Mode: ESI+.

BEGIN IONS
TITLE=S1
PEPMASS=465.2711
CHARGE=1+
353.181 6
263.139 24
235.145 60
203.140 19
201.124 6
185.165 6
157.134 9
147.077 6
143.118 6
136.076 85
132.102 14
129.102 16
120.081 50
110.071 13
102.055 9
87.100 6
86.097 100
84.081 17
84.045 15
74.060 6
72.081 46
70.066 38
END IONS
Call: C23H37N4O6+; most likely C23H36N4O6 as [M+H]+. No structure assigned. Retention 2.8 min.
Peaks: m/z 70.066 C4H8N+ | m/z 72.081 C4H10N+ | m/z 74.060 C3H8NO+ | m/z 84.045 C4H6NO+ | m/z 84.081 C5H10N+ | m/z 86.097 C5H12N+ | m/z 102.055 C4H8NO2+ | m/z 110.071 C5H8N3+ | m/z 120.081 C8H10N+ | m/z 129.102 C6H13N2O+ | m/z 132.102 C6H14NO2+ | m/z 136.076 C8H10NO+ | m/z 143.118 C7H15N2O+ | m/z 147.077 C5H11N2O3+ | m/z 157.134 C8H17N2O+ | m/z 185.165 C10H21N2O+ | m/z 201.124 C9H17N2O3+ | m/z 203.140 C9H19N2O3+ | m/z 235.145 C13H19N2O2+ | m/z 263.139 C14H19N2O3+ | m/z 353.181 C16H25N4O5+

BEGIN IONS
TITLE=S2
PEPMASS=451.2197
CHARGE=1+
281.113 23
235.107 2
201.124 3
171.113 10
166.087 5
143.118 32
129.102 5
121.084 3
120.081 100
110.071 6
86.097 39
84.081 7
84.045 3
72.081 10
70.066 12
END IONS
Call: C21H31N4O7+; most likely C21H30N4O7 as [M+H]+. No structure assigned. Likely class: Polypeptides. Retention 2.9 min.
Peaks: m/z 70.066 C4H8N+ | m/z 72.081 C4H10N+ | m/z 84.081 C5H10N+ | m/z 86.097 C5H12N+ | m/z 110.071 C5H8N3+ | m/z 120.081 C8H10N+ | m/z 129.102 C6H13N2O+ | m/z 143.118 C7H15N2O+ | m/z 166.087 C9H12NO2+ | m/z 171.113 C8H15N2O2+ | m/z 281.113 C13H17N2O5+

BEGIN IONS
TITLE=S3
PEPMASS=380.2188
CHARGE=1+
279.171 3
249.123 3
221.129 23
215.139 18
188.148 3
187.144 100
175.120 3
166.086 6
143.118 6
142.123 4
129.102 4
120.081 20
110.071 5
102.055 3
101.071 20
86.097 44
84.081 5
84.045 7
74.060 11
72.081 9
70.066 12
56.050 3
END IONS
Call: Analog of H-Thr-Phe-OH (CC(O)C(N)C(=O)NC(Cc1ccccc1)C(=O)O); mass difference +113.0841, +C6H11NO. Formula C19H29N3O5, [M+H]+. The scaffold is a hypothesis. Retention 2.9 min.
Peaks: m/z 56.050 C3H6N+ | m/z 70.066 C4H8N+ | m/z 72.081 C4H10N+ | m/z 74.060 C3H8NO+ | m/z 84.045 C4H6NO+ | m/z 84.081 C5H10N+ | m/z 86.097 C5H12N+ | m/z 101.071 C4H9N2O+ | m/z 102.055 C4H8NO2+ | m/z 110.071 C5H8N3+ | m/z 120.081 C8H10N+ | m/z 129.102 C6H13N2O+ | m/z 166.086 C9H12NO2+ | m/z 187.144 C9H19N2O2+ | m/z 215.139 C10H19N2O3+ | m/z 221.129 C12H17N2O2+ | m/z 249.123 C13H17N2O3+ | m/z 279.171 C15H23N2O3+

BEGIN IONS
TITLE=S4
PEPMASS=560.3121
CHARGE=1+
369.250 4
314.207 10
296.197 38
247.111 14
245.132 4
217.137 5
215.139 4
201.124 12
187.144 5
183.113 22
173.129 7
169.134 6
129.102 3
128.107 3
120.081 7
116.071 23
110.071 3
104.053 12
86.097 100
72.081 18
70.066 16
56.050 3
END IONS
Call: C25H46N5O7S+; most likely C25H45N5O7S as [M+H]+. No structure assigned. Retention 3.0 min.
Peaks: m/z 70.066 C4H8N+ | m/z 72.081 C4H10N+ | m/z 86.097 C5H12N+ | m/z 104.053 C4H10NS+ | m/z 116.071 C5H10NO2+ | m/z 120.081 C8H10N+ | m/z 169.134 C9H17N2O+ | m/z 173.129 C8H17N2O2+ | m/z 183.113 C9H15N2O2+ | m/z 187.144 C9H19N2O2+ | m/z 201.124 C9H17N2O3+ | m/z 215.139 C10H19N2O3+ | m/z 217.137 C10H21N2OS+ | m/z 296.197 C15H26N3O3+ | m/z 314.207 C15H28N3O4+ | m/z 369.250 C18H33N4O4+

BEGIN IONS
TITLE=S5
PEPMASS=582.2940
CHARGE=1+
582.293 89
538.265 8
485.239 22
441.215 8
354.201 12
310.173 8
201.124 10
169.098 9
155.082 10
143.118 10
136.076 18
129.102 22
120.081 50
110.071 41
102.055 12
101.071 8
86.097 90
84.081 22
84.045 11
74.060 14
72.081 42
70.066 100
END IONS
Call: C25H45N5NaO7S+; most likely C25H45N5O7S as [M+Na]+. No structure assigned. This ion alone may not settle the call. Retention 3.0 min.
Peaks: m/z 70.066 C4H8N+ | m/z 72.081 C4H10N+ | m/z 74.060 C3H8NO+ | m/z 84.045 C4H6NO+ | m/z 84.081 C5H10N+ | m/z 86.097 C5H12N+ | m/z 101.071 C4H9N2O+ | m/z 102.055 C4H8NO2+ | m/z 110.071 C5H8N3+ | m/z 120.081 C8H10N+ | m/z 129.102 C6H13N2O+ | m/z 136.076 C8H10NO+ | m/z 143.118 C7H15N2O+ | m/z 155.082 C7H11N2O2+ | m/z 169.098 C8H13N2O2+ | m/z 354.201 C15H29N3NaO5+ | m/z 441.215 C18H34N4NaO5S+ | m/z 582.293 C25H45N5NaO7S+ (precursor)

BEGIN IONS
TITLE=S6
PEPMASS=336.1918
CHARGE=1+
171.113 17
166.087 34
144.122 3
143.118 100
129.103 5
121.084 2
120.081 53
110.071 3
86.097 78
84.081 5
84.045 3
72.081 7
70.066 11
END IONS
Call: Level 3: related to the [M+H]+ ion of Glu-Val-Phe, CC(C)C(NC(=O)C(N)CCC(=O)O)C(=O)NC(Cc1ccccc1)C(=O)O, with -C2H2O2 (-58.0055 Da). So [M+H]+ of C17H25N3O4. The scaffold is a hypothesis. Retention 3.0 min.
Peaks: m/z 70.066 C4H8N+ | m/z 72.081 C4H10N+ | m/z 84.045 C4H6NO+ | m/z 84.081 C5H10N+ | m/z 86.097 C5H12N+ | m/z 110.071 C5H8N3+ | m/z 120.081 C8H10N+ | m/z 129.103 C6H13N2O+ | m/z 143.118 C7H15N2O+ | m/z 166.087 C9H12NO2+ | m/z 171.113 C8H15N2O2+

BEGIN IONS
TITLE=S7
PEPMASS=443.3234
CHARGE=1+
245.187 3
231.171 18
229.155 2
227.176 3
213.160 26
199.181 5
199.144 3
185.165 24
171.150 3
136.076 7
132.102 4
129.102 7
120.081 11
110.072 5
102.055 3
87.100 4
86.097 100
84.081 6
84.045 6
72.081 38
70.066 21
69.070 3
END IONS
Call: C22H43N4O5+; most likely C22H42N4O5 as [M+H]+. No structure assigned. Likely class: Polypeptides. Retention 3.1 min.
Peaks: m/z 70.066 C4H8N+ | m/z 72.081 C4H10N+ | m/z 84.045 C4H6NO+ | m/z 84.081 C5H10N+ | m/z 86.097 C5H12N+ | m/z 110.072 C5H8N3+ | m/z 120.081 C8H10N+ | m/z 129.102 C6H13N2O+ | m/z 136.076 C8H10NO+ | m/z 185.165 C10H21N2O+ | m/z 199.181 C11H23N2O+ | m/z 213.160 C11H21N2O2+ | m/z 231.171 C11H23N2O3+

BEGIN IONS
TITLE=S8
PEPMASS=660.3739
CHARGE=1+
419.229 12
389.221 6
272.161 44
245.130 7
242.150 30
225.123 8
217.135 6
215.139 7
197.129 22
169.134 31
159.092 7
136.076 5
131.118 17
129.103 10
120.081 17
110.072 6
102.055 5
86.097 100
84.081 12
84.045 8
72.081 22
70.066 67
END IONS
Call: C32H50N7O8+; most likely C32H49N7O8 as [M+H]+. No structure assigned. Retention 3.3 min.
Peaks: m/z 70.066 C4H8N+ | m/z 72.081 C4H10N+ | m/z 84.045 C4H6NO+ | m/z 84.081 C5H10N+ | m/z 86.097 C5H12N+ | m/z 102.055 C4H8NO2+ | m/z 110.072 C5H8N3+ | m/z 120.081 C8H10N+ | m/z 129.103 C6H13N2O+ | m/z 131.118 C6H15N2O+ | m/z 136.076 C8H10NO+ | m/z 159.092 C10H11N2+ | m/z 169.134 C9H17N2O+ | m/z 197.129 C10H17N2O2+ | m/z 215.139 C10H19N2O3+ | m/z 217.135 C13H17N2O+ | m/z 225.123 C11H17N2O3+ | m/z 242.150 C11H20N3O3+ | m/z 272.161 C12H22N3O4+ | m/z 419.229 C21H31N4O5+
Structure candidates for C32H49N7O8 [M+H]+, most likely first: 0.15 CC(C)CC(N)C(=O)NC(CCC(N)=O)C(=O)NC(Cc1ccccc1)C(=O)N1CCCC1C(=O)NC(C(=O)NCC(=O)O)C(C)C (in silico) | 0.85 not listed

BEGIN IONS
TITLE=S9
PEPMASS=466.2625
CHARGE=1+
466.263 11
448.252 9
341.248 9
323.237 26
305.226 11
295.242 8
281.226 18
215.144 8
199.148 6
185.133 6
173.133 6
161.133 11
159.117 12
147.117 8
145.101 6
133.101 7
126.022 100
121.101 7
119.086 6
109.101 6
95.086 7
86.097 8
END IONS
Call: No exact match. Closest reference: taurohyocholic acid, CC(CCC(=O)NCCS(=O)(=O)O)C1CCC2C3C(O)C(O)C4CC(O)CCC4(C)C3CCC12C ([M+H-2H2O]+ 480.2778), shifted by -14.0157 (-CH2). Ion formula C25H40NO5S+. Treat the relationship as a lead only. Retention 3.4 min.
Peaks: m/z 95.086 C7H11+ | m/z 109.101 C8H13+ | m/z 119.086 C9H11+ | m/z 121.101 C9H13+ | m/z 126.022 C2H8NO3S+ | m/z 133.101 C10H13+ | m/z 145.101 C11H13+ | m/z 147.117 C11H15+ | m/z 159.117 C12H15+ | m/z 161.133 C12H17+ | m/z 173.133 C13H17+ | m/z 185.133 C14H17+ | m/z 199.148 C15H19+ | m/z 295.242 C22H31+ | m/z 305.226 C23H29+ | m/z 323.237 C23H31O+ | m/z 341.248 C23H33O2+ | m/z 448.252 C25H38NO4S+ loss of H2O | m/z 466.263 C25H40NO5S+ (precursor)

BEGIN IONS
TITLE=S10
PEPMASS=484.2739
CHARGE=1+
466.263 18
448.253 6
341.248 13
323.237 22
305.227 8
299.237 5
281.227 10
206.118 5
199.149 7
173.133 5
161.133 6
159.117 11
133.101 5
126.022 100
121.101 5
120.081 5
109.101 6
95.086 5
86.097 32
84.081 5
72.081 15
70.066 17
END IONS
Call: Tentative composition C25H42NO6S+. Retention 3.4 min.
Peaks: m/z 70.066 C4H8N+ | m/z 72.081 C4H10N+ | m/z 84.081 C5H10N+ | m/z 86.097 C5H12N+ | m/z 95.086 C7H11+ | m/z 109.101 C8H13+ | m/z 120.081 C8H10N+ | m/z 121.101 C9H13+ | m/z 126.022 C2H8NO3S+ | m/z 133.101 C10H13+ | m/z 159.117 C12H15+ | m/z 161.133 C12H17+ | m/z 173.133 C13H17+ | m/z 199.149 C15H19+ | m/z 206.118 C12H16NO2+ | m/z 281.227 C21H29+ | m/z 299.237 C21H31O+ | m/z 305.227 C23H29+ | m/z 323.237 C23H31O+ | m/z 341.248 C23H33O2+ | m/z 448.253 C25H38NO4S+ loss of 2 H2O | m/z 466.263 C25H40NO5S+ loss of H2O
Structure candidates, most likely first: 0.07 CC(CC(=O)NCCS(=O)(=O)O)C1CCC2C3C(O)CC4CC(=O)CCC4(C)C3CCC12C as [M+H]+ (in silico) | 0.04 CC(CC(=O)NCCS(=O)(=O)O)C1CCC2C3C(O)C(O)C4CC(O)CCC4(C)C3CCC12C as [M+H-H2O]+ (in silico) | 0.89 not listed

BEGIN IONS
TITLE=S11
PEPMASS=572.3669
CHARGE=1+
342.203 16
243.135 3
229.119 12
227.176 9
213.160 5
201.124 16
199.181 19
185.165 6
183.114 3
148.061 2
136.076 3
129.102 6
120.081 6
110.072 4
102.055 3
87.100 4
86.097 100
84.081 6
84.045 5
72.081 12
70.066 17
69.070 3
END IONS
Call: C27H50N5O8+; most likely C27H49N5O8 as [M+H]+. No structure assigned. Retention 3.4 min.
Peaks: m/z 70.066 C4H8N+ | m/z 72.081 C4H10N+ | m/z 84.045 C4H6NO+ | m/z 84.081 C5H10N+ | m/z 86.097 C5H12N+ | m/z 120.081 C8H10N+ | m/z 129.102 C6H13N2O+ | m/z 185.165 C10H21N2O+ | m/z 199.181 C11H23N2O+ | m/z 201.124 C9H17N2O3+ | m/z 213.160 C11H21N2O2+ | m/z 227.176 C12H23N2O2+ | m/z 229.119 C10H17N2O4+ | m/z 342.203 C16H28N3O5+

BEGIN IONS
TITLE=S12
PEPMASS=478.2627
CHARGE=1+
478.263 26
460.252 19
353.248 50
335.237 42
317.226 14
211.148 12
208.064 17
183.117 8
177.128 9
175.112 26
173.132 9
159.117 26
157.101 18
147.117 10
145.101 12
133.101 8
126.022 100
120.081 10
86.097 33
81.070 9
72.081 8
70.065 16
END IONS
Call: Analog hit: taurohyocholic acid | CC(CCC(=O)NCCS(=O)(=O)O)C1CCC2C3C(O)C(O)C4CC(O)CCC4(C)C3CCC12C | [M+H-2H2O]+ | delta -2.0157 | -H2. That gives C26H40NO5S+. Treat the relationship as a lead only. Retention 3.5 min.
Peaks: m/z 81.070 C6H9+ | m/z 126.022 C2H8NO3S+ | m/z 133.101 C10H13+ | m/z 145.101 C11H13+ | m/z 147.117 C11H15+ | m/z 157.101 C12H13+ | m/z 159.117 C12H15+ | m/z 173.132 C13H17+ | m/z 175.112 C12H15O+ | m/z 177.128 C12H17O+ | m/z 183.117 C14H15+ | m/z 208.064 C7H14NO4S+ | m/z 211.148 C16H19+ | m/z 317.226 C24H29+ | m/z 335.237 C24H31O+ | m/z 353.248 C24H33O2+ | m/z 460.252 C26H38NO4S+ loss of H2O | m/z 478.263 C26H40NO5S+ (precursor)

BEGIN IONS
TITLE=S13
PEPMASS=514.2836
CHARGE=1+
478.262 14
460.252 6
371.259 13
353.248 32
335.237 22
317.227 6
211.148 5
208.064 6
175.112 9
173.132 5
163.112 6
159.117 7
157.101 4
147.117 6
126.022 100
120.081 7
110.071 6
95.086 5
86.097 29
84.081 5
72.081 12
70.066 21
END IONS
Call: The ion is C26H44NO7S+. Likely class: Steroids and steroid derivatives. Retention 3.5 min.
Peaks: m/z 70.066 C4H8N+ | m/z 72.081 C4H10N+ | m/z 84.081 C5H10N+ | m/z 86.097 C5H12N+ | m/z 95.086 C7H11+ | m/z 120.081 C8H10N+ | m/z 126.022 C2H8NO3S+ | m/z 147.117 C11H15+ | m/z 157.101 C12H13+ | m/z 159.117 C12H15+ | m/z 163.112 C11H15O+ | m/z 173.132 C13H17+ | m/z 175.112 C12H15O+ | m/z 208.064 C7H14NO4S+ | m/z 211.148 C16H19+ | m/z 317.227 C24H29+ | m/z 335.237 C24H31O+ | m/z 353.248 C24H33O2+ | m/z 371.259 C24H35O3+ | m/z 460.252 C26H38NO4S+ loss of 3 H2O | m/z 478.262 C26H40NO5S+ loss of 2 H2O

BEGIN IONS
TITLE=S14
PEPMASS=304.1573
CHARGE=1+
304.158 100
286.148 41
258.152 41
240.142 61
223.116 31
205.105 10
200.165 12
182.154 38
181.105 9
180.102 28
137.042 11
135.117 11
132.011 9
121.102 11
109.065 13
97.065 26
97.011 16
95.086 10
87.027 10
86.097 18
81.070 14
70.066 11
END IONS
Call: C14H26NO4S+; most likely C14H25NO4S as [M+H]+. No structure assigned. Retention 3.5 min.
Peaks: m/z 70.066 C4H8N+ | m/z 81.070 C6H9+ | m/z 86.097 C5H12N+ | m/z 87.027 C4H7S+ | m/z 95.086 C7H11+ | m/z 97.011 C5H5S+ | m/z 97.065 C6H9O+ | m/z 109.065 C7H9O+ | m/z 121.102 C9H13+ | m/z 132.011 C4H6NO2S+ | m/z 135.117 C10H15+ | m/z 137.042 C8H9S+ | m/z 180.102 C10H14NO2+ | m/z 182.154 C11H20NO+ | m/z 200.165 C11H22NO2+ | m/z 205.105 C13H17S+ loss of CH9NO4 | m/z 223.116 C13H19OS+ loss of CH7NO3 | m/z 240.142 C13H22NOS+ loss of CH2O2 + H2O | m/z 258.152 C13H24NO2S+ loss of CH2O2 | m/z 286.148 C14H24NO3S+ loss of H2O | m/z 304.158 C14H26NO4S+ (precursor)
Structure candidates for C14H25NO4S [M+H]+, most likely first: 0.15 O=C(O)CCCCCCCCCC1NC(C(=O)O)CS1 (in silico) | 0.85 not listed

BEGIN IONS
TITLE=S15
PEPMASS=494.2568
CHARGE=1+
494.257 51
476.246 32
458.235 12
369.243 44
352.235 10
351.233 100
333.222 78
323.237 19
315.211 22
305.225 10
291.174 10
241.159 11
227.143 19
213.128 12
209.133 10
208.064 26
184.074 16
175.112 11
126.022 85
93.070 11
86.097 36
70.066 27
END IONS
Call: Level 3: related to the [M+H]+ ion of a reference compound, CC(CCC(=O)NCCS(=O)(=O)O)C1CCC2C3C=CC4CC(=O)CCC4(C)C3CC(O)C12C, with -H2 (-2.0157 Da). Formula C26H39NO6S, [M+H]+. The formula is firmer than the structure. Retention 3.6 min.
Peaks: m/z 70.066 C4H8N+ | m/z 86.097 C5H12N+ | m/z 93.070 C7H9+ | m/z 126.022 C2H8NO3S+ | m/z 175.112 C12H15O+ | m/z 184.074 C9H12O4+• | m/z 208.064 C7H14NO4S+ | m/z 209.133 C16H17+ | m/z 213.128 C15H17O+ | m/z 227.143 C16H19O+ | m/z 241.159 C17H21O+ | m/z 315.211 C24H27+ | m/z 333.222 C24H29O+ | m/z 351.233 C24H31O2+ | m/z 458.235 C26H36NO4S+ loss of 2 H2O | m/z 476.246 C26H38NO5S+ loss of H2O | m/z 494.257 C26H40NO6S+ (precursor)

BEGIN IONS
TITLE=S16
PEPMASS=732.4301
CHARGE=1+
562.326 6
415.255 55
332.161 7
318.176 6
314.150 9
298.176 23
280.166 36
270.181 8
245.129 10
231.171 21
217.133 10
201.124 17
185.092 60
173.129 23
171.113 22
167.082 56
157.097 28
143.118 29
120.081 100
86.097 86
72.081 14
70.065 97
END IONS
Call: C36H58N7O9+; most likely C36H57N7O9 as [M+H]+. No structure assigned. Retention 3.6 min.
Peaks: m/z 70.065 C4H8N+ | m/z 72.081 C4H10N+ | m/z 86.097 C5H12N+ | m/z 120.081 C8H10N+ | m/z 143.118 C7H15N2O+ | m/z 157.097 C7H13N2O2+ | m/z 167.082 C8H11N2O2+ | m/z 171.113 C8H15N2O2+ | m/z 173.129 C8H17N2O2+ | m/z 185.092 C8H13N2O3+ | m/z 201.124 C9H17N2O3+ | m/z 217.133 C13H17N2O+ | m/z 231.171 C11H23N2O3+ | m/z 245.129 C14H17N2O2+ | m/z 270.181 C13H24N3O3+ | m/z 280.166 C14H22N3O3+ | m/z 298.176 C14H24N3O4+ | m/z 314.150 C17H20N3O3+ | m/z 332.161 C17H22N3O4+ | m/z 415.255 C19H35N4O6+

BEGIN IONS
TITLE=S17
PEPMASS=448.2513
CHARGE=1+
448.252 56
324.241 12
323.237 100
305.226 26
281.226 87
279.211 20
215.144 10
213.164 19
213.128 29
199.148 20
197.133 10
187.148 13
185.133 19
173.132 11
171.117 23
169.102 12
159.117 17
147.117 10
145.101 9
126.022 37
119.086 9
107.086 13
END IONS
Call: Level 3: related to the [M+H-2H2O]+ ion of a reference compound, CC(CC(=O)NCCS(=O)(=O)O)C1CCC2C3C(O)CC4CC(O)CCC4(C)C3CC(O)C12C, with -H2O (-18.0106 Da). That gives C25H38NO4S+. The link is tentative. Retention 3.7 min.
Peaks: m/z 107.086 C8H11+ | m/z 119.086 C9H11+ | m/z 126.022 C2H8NO3S+ | m/z 145.101 C11H13+ | m/z 147.117 C11H15+ | m/z 159.117 C12H15+ | m/z 169.102 C13H13+ | m/z 171.117 C13H15+ | m/z 173.132 C13H17+ | m/z 185.133 C14H17+ | m/z 187.148 C14H19+ | m/z 197.133 C15H17+ | m/z 199.148 C15H19+ | m/z 213.128 C15H17O+ | m/z 213.164 C16H21+ | m/z 215.144 C15H19O+ | m/z 279.211 C21H27+ | m/z 281.226 C21H29+ | m/z 305.226 C23H29+ | m/z 323.237 C23H31O+ | m/z 448.252 C25H38NO4S+ (precursor)

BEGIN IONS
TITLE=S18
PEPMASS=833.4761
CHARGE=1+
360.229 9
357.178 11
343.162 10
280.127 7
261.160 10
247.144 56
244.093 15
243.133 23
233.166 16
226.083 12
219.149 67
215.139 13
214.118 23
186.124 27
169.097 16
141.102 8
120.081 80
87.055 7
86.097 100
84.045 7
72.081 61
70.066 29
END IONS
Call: The ion is C40H65N8O11+. Likely class: Carboxylic acids and derivatives. Retention 3.7 min.
Peaks: m/z 70.066 C4H8N+ | m/z 72.081 C4H10N+ | m/z 84.045 C4H6NO+ | m/z 86.097 C5H12N+ | m/z 87.055 C3H7N2O+ | m/z 120.081 C8H10N+ | m/z 141.102 C7H13N2O+ | m/z 169.097 C8H13N2O2+ | m/z 186.124 C8H16N3O2+ | m/z 214.118 C9H16N3O3+ | m/z 215.139 C10H19N2O3+ | m/z 219.149 C13H19N2O+ | m/z 226.083 C9H12N3O4+ | m/z 233.166 C14H21N2O+ | m/z 243.133 C9H17N5O3+• | m/z 244.093 C9H14N3O5+ | m/z 247.144 C14H19N2O2+ | m/z 261.160 C15H21N2O2+ | m/z 360.229 C20H30N3O3+

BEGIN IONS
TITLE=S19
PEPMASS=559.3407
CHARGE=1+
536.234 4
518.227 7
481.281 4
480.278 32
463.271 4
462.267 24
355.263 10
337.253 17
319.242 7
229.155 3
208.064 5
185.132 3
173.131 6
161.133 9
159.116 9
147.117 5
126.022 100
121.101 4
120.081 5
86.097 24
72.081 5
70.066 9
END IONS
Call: Tentative composition C28H51N2O7S+. Retention 3.8 min.
Peaks: m/z 70.066 C4H8N+ | m/z 72.081 C4H10N+ | m/z 86.097 C5H12N+ | m/z 120.081 C8H10N+ | m/z 126.022 C2H8NO3S+ | m/z 147.117 C11H15+ | m/z 159.116 C12H15+ | m/z 161.133 C12H17+ | m/z 208.064 C7H14NO4S+ | m/z 319.242 C16H35N2O2S+ | m/z 337.253 C16H37N2O3S+ | m/z 462.267 C26H40NO4S+ loss of C2H11NO3 | m/z 480.278 C26H42NO5S+ loss of C2H9NO2
Structure candidates for C28H47NO7S [M+NH4]+, most likely first: 0.11 CC(CCC(=O)NCCS(=O)(=O)O)C1CCC2C3C(=O)CC4CC(OCCO)CCC4(C)C3CCC12C (in silico) | 0.89 not listed

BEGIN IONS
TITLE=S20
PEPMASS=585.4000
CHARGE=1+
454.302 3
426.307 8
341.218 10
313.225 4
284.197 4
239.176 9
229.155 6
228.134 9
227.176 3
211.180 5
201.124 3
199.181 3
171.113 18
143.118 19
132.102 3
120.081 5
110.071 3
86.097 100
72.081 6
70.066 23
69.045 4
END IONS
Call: C28H53N6O7+; most likely C28H52N6O7 as [M+H]+. No structure assigned. Retention 3.8 min.
Peaks: m/z 69.045 C3H5N2+ | m/z 70.066 C4H8N+ | m/z 72.081 C4H10N+ | m/z 86.097 C5H12N+ | m/z 120.081 C8H10N+ | m/z 143.118 C7H15N2O+ | m/z 171.113 C8H15N2O2+ | m/z 211.180 C12H23N2O+ | m/z 228.134 C10H18N3O3+ | m/z 229.155 C11H21N2O3+ | m/z 239.176 C13H23N2O2+ | m/z 284.197 C14H26N3O3+ | m/z 313.225 C15H29N4O3+ | m/z 341.218 C16H29N4O4+ | m/z 426.307 C21H40N5O4+

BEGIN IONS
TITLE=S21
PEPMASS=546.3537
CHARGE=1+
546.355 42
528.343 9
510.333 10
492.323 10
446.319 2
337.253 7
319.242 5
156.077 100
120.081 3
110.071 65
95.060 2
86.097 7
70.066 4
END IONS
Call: C30H48N3O6+; most likely C30H47N3O6 as [M+H]+. No structure assigned. Retention 4.0 min.
Peaks: m/z 70.066 C4H8N+ | m/z 86.097 C5H12N+ | m/z 110.071 C5H8N3+ | m/z 156.077 C6H10N3O2+ | m/z 319.242 C24H31+ | m/z 337.253 C24H33O+ | m/z 492.323 C30H42N3O3+ loss of 3 H2O | m/z 510.333 C30H44N3O4+ loss of 2 H2O | m/z 528.343 C30H46N3O5+ loss of H2O | m/z 546.355 C30H48N3O6+ (precursor)
Structure candidates for C30H47N3O6 [M+H]+, most likely first: 0.14 His-CA, CC(CCC(=O)NC(Cc1cnc[nH]1)C(=O)O)C1CCC2C3C(O)CC4CC(O)CCC4(C)C3CC(O)C12C | 0.08 His-bMCA, CC(CCC(=O)NC(Cc1cnc[nH]1)C(=O)O)C1CCC2C3C(O)C(O)C4CC(O)CCC4(C)C3CCC12C (in silico) | 0.78 not listed

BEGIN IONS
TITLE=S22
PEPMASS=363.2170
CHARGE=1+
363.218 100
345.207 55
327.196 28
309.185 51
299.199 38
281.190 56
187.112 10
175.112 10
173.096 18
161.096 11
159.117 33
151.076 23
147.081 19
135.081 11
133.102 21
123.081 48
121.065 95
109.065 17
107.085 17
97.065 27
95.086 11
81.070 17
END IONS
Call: The ion is C21H31O5+. Likely class: Steroids and steroid derivatives. Retention 4.1 min.
Peaks: m/z 81.070 C6H9+ | m/z 95.086 C7H11+ | m/z 97.065 C6H9O+ | m/z 107.085 C8H11+ | m/z 109.065 C7H9O+ | m/z 121.065 C8H9O+ | m/z 123.081 C8H11O+ | m/z 133.102 C10H13+ | m/z 135.081 C9H11O+ | m/z 147.081 C10H11O+ | m/z 151.076 C9H11O2+ | m/z 159.117 C12H15+ | m/z 161.096 C11H13O+ | m/z 173.096 C12H13O+ | m/z 175.112 C12H15O+ | m/z 187.112 C13H15O+ | m/z 281.190 C20H25O+ loss of CH6O4 | m/z 309.185 C21H25O2+ loss of 3 H2O | m/z 327.196 C21H27O3+ loss of 2 H2O | m/z 345.207 C21H29O4+ loss of H2O | m/z 363.218 C21H31O5+ (precursor)

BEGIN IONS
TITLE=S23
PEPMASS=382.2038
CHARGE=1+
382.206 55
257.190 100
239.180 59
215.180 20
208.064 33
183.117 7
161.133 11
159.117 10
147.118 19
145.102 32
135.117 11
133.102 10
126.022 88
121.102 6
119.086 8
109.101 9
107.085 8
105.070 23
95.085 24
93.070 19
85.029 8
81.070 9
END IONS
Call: The ion is C20H32NO4S+. Retention 4.1 min.
Peaks: m/z 81.070 C6H9+ | m/z 85.029 C4H5O2+ | m/z 93.070 C7H9+ | m/z 95.085 C7H11+ | m/z 105.070 C8H9+ | m/z 107.085 C8H11+ | m/z 109.101 C8H13+ | m/z 119.086 C9H11+ | m/z 121.102 C9H13+ | m/z 126.022 C2H8NO3S+ | m/z 133.102 C10H13+ | m/z 135.117 C10H15+ | m/z 145.102 C11H13+ | m/z 147.118 C11H15+ | m/z 159.117 C12H15+ | m/z 161.133 C12H17+ | m/z 183.117 C14H15+ | m/z 208.064 C7H14NO4S+ | m/z 215.180 C16H23+ | m/z 239.180 C18H23+ | m/z 257.190 C18H25O+ | m/z 382.206 C20H32NO4S+ (precursor)

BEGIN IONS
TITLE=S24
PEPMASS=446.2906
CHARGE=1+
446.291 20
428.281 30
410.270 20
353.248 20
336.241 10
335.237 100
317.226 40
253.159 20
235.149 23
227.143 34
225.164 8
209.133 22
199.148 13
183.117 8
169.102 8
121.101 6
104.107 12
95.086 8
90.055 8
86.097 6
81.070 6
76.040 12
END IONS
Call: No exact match. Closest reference: glycocholic acid, CC(CCC(=O)NCC(=O)O)C1CCC2C3C(O)CC4CC(O)CCC4(C)C3CC(O)C12C ([M+H-H2O]+ 448.3057), shifted by -2.0157 (-H2). Ion formula C26H40NO5+. The link is tentative. Retention 4.2 min.
Peaks: m/z 76.040 C2H6NO2+ | m/z 81.070 C6H9+ | m/z 95.086 C7H11+ | m/z 121.101 C9H13+ | m/z 169.102 C13H13+ | m/z 183.117 C14H15+ | m/z 199.148 C15H19+ | m/z 209.133 C16H17+ | m/z 225.164 C17H21+ | m/z 227.143 C16H19O+ | m/z 235.149 C18H19+ | m/z 253.159 C18H21O+ | m/z 317.226 C24H29+ | m/z 335.237 C24H31O+ | m/z 353.248 C24H33O2+ loss of C2H7NO3 | m/z 410.270 C26H36NO3+ loss of 2 H2O | m/z 428.281 C26H38NO4+ loss of H2O | m/z 446.291 C26H40NO5+ (precursor)

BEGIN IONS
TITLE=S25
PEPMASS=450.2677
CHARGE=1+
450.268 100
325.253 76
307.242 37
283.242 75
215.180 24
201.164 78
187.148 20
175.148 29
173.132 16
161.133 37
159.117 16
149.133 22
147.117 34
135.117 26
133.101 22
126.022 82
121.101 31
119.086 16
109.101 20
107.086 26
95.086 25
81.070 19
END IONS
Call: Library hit: CC(CC(=O)NCCS(=O)(=O)O)C1CCC2C3C(O)CC4CC(O)CCC4(C)C3CCC12C; C25H43NO6S; [M+H-2H2O]+. A positional isomer or stereoisomer could give the same spectrum. Retention 4.2 min.
Peaks: m/z 107.086 C8H11+ | m/z 109.101 C8H13+ | m/z 119.086 C9H11+ | m/z 121.101 C9H13+ | m/z 126.022 C2H8NO3S+ | m/z 133.101 C10H13+ | m/z 135.117 C10H15+ | m/z 147.117 C11H15+ | m/z 149.133 C11H17+ | m/z 159.117 C12H15+ | m/z 161.133 C12H17+ | m/z 173.132 C13H17+ | m/z 175.148 C13H19+ | m/z 187.148 C14H19+ | m/z 201.164 C15H21+ | m/z 215.180 C16H23+ | m/z 283.242 C21H31+ | m/z 307.242 C23H31+ | m/z 325.253 C23H33O+ | m/z 450.268 C25H40NO4S+ (precursor)

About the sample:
Species: Mus musculus
Mass spectrometer: Q Exactive
Run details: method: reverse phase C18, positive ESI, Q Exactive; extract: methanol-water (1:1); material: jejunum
Project: ABX 3D Mouse Plates 1-16
Repository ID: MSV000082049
